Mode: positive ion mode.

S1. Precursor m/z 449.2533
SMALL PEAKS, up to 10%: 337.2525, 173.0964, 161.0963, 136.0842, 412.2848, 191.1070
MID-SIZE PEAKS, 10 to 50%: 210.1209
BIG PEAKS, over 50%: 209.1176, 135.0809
Ion C25H37O7+, likely [M+H]+ of C25H36O7; structure open. Likely class: Benzene and substituted derivatives. Estimated probability 0.96. RT 7.5 min.
Annotated peaks: 135.0809 C9H11O+; 161.0963 C11H13O+; 173.0964 C12H13O+; 191.1070 C12H15O2+; 209.1176 C12H17O3+; 337.2525 C24H33O+
Candidates for C25H36O7 [M+H]+, with the chance of each: CC(C)(c1ccc(OCC(O)CO)cc1)c1ccc(OCC(O)COCCCCO)cc1 (in silico) 11%; other 89%

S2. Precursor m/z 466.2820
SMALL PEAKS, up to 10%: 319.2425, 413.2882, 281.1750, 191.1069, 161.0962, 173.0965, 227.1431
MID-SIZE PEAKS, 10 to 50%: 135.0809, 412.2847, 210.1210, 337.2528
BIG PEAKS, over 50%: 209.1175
Ion C25H40NO7+, likely [M+NH4]+ of C25H36O7; structure open. Likely class: Benzene and substituted derivatives. Estimated probability 0.93. RT 7.5 min.
Annotated peaks: 135.0809 C9H11O+; 161.0962 C11H13O+; 173.0965 C12H13O+; 191.1069 C12H15O2+; 209.1175 C12H17O3+; 227.1431 C16H19O+; 281.1750 C16H25O4+; 319.2425 C24H31+; 337.2528 C24H33O+; 412.2847 C23H40O6+•

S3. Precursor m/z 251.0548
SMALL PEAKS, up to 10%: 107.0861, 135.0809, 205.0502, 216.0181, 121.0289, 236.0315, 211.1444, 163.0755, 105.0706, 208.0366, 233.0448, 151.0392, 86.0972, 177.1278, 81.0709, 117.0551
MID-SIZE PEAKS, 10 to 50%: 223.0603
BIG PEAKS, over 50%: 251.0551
Ion C12H11O6+; neutral C12H10O6, RDBE 8; structure open. RT 7.5 min.
Annotated peaks: 105.0706 C8H9+; 121.0289 C7H5O2+; 135.0809 C9H11O+; 151.0392 C8H7O3+; 163.0755 C10H11O2+ (loss of C2O4); 205.0502 C11H9O4+ (loss of CH2O2); 208.0366 C10H8O5+•; 223.0603 C11H11O5+ (loss of CO); 233.0448 C12H9O5+ (loss of H2O); 236.0315 C11H8O6+•; 251.0551 C12H11O6+ precursor

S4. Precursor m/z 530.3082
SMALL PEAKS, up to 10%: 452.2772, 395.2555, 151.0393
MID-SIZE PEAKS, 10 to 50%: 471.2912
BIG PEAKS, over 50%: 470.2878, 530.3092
Ion C28H45NNaO7+, likely [M+Na]+ of C28H45NO7; structure open. Likely class: Steroids and steroid derivatives. Estimated probability 0.96. RT 7.6 min.
Annotated peaks: 151.0393 C8H7O3+; 395.2555 C24H36NaO3+; 452.2772 C26H39NNaO4+ (loss of C2H6O3); 470.2878 C26H41NNaO5+ (loss of C2H4O2); 530.3092 C28H45NNaO7+ precursor

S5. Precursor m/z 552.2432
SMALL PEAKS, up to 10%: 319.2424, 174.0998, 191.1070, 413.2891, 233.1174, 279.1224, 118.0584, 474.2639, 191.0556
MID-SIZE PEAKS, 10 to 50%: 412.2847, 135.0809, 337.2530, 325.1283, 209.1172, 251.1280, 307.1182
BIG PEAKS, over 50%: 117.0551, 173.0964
Ion formula C27H38NO11+; adduct and structure open. Estimated probability 0.99. RT 7.6 min.
Annotated peaks: 117.0551 C5H9O3+; 135.0809 C9H11O+; 173.0964 C12H13O+; 191.0556 C7H11O6+; 191.1070 C12H15O2+; 209.1172 C12H17O3+; 233.1174 C14H17O3+; 251.1280 C14H19O4+; 279.1224 C15H19O5+; 307.1182 C16H19O6+; 319.2424 C24H31+; 325.1283 C16H21O7+; 337.2530 C24H33O+

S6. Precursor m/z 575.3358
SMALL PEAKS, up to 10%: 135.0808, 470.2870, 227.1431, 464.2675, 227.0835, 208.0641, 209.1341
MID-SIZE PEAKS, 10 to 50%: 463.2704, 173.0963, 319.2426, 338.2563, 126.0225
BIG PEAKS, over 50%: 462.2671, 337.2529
Ion C28H51N2O8S+, likely [M+NH4]+ of C28H47NO8S; structure open. Likely class: Steroids and steroid derivatives. Estimated probability 0.97. RT 7.6 min.
Annotated peaks: 126.0225 C2H8NO3S+; 135.0808 C9H11O+; 173.0963 C12H13O+; 208.0641 C7H14NO4S+; 209.1341 C16H17+; 227.1431 C16H19O+; 319.2426 C16H35N2O2S+; 337.2529 C16H37N2O3S+; 462.2671 C26H40NO4S+

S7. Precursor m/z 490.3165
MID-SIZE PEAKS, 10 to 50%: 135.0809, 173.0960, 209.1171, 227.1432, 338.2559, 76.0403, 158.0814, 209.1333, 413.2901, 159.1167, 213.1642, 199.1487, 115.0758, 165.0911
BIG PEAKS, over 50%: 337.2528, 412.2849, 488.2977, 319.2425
Ion formula C28H44NO6+; adduct and structure open. Likely class: Steroids and steroid derivatives. Estimated probability 0.97. RT 7.6 min.
Annotated peaks: 76.0403 C2H6NO2+; 115.0758 C6H11O2+; 135.0809 C9H11O+; 158.0814 C7H12NO3+; 159.1167 C12H15+; 165.0911 C10H13O2+; 173.0960 C12H13O+; 199.1487 C15H19+; 209.1171 C12H17O3+; 209.1333 C16H17+; 213.1642 C16H21+; 227.1432 C16H19O+; 337.2528 C24H33O+; 412.2849 C26H38NO3+ (loss of C2H6O3)

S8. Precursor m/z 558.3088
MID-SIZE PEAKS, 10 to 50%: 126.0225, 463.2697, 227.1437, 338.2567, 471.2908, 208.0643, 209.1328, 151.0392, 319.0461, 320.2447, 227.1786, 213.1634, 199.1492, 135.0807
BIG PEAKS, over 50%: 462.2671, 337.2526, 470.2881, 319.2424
Ion C28H48NO8S+, likely [M+H]+ of C28H47NO8S; structure open. Likely class: Steroids and steroid derivatives. Estimated probability 0.98. RT 7.6 min.
Annotated peaks: 126.0225 C2H8NO3S+; 135.0807 C9H11O+; 151.0392 C8H7O3+; 199.1492 C15H19+; 208.0643 C7H14NO4S+; 209.1328 C16H17+; 213.1634 C16H21+; 227.1437 C16H19O+; 462.2671 C26H40NO4S+ (loss of C2H8O4); 470.2881 C25H42O8+•

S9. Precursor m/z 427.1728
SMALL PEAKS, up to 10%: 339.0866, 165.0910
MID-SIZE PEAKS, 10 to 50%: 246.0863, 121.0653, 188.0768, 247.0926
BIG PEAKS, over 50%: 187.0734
Ion C22H28NaO7+, likely [M+Na]+ of C22H28O7; structure open. Estimated probability 0.93. RT 7.6 min.
Annotated peaks: 121.0653 C8H9O+; 165.0910 C10H13O2+; 187.0734 C10H12NaO2+; 246.0863 C12H15NaO4+•; 339.0866 C17H16NaO6+ (loss of C5H12O)

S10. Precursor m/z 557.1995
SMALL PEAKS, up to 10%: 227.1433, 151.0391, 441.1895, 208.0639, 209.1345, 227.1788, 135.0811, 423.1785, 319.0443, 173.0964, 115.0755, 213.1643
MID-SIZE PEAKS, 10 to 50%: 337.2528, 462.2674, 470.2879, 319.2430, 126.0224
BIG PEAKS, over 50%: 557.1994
Ion C27H34NaO11+, likely [M+Na]+ of C27H34O11; structure open. Another ion of the same compound would help confirm this. Estimated probability 0.91. RT 7.6 min.
Annotated peaks: 115.0755 C6H11O2+; 135.0811 C9H11O+; 151.0391 C8H7O3+; 173.0964 C12H13O+; 213.1643 C16H21+; 227.1433 C16H19O+; 423.1785 C23H28NaO6+; 441.1895 C23H30NaO7+; 557.1994 C27H34NaO11+ precursor

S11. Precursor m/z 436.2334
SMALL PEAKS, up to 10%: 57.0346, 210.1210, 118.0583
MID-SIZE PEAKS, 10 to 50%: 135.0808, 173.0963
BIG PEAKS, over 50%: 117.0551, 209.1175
Ion C23H34NO7+, likely [M+NH4]+ of C23H30O7; structure open. Likely class: Benzene and substituted derivatives. Estimated probability 0.98. RT 7.6 min.
Annotated peaks: 57.0346 C3H5O+; 117.0551 C5H9O3+; 135.0808 C9H11O+; 173.0963 C12H13O+; 209.1175 C12H17O3+
Candidates for C23H30O7 [M+NH4]+, with the chance of each: CC(=O)OCC(O)COc1ccc(C(C)(C)c2ccc(OCC(O)CO)cc2)cc1 (in silico) 20%; CC(=O)OC(CO)COc1ccc(C(C)(C)c2ccc(OCC(O)CO)cc2)cc1 (in silico) 4%; other 76%

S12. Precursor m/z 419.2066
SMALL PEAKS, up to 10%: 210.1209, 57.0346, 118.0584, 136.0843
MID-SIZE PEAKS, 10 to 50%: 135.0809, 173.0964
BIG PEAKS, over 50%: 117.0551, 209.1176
Ion C23H31O7+, likely [M+H]+ of C23H30O7; structure open. Likely class: Benzene and substituted derivatives. Estimated probability 0.99. RT 7.7 min.
Annotated peaks: 57.0346 C3H5O+; 117.0551 C5H9O3+; 135.0809 C9H11O+; 173.0964 C12H13O+; 209.1176 C12H17O3+
Candidates for C23H30O7 [M+H]+, with the chance of each: CC(=O)OCC(O)COc1ccc(C(C)(C)c2ccc(OCC(O)CO)cc2)cc1 (in silico) 14%; CC(=O)OC(CO)COc1ccc(C(C)(C)c2ccc(OCC(O)CO)cc2)cc1 (in silico) 5%; other 81%

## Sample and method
Species: Fusarium fujikuroi
MS platform: Q Exactive
Treatment: conditioned medium of R. solanacearum GMI1000 (ralsolamycin producer)
Medium: low-nitrogen ICI medium (6 mM NH4NO3)
Material: culture extract
Data set: Fusarium
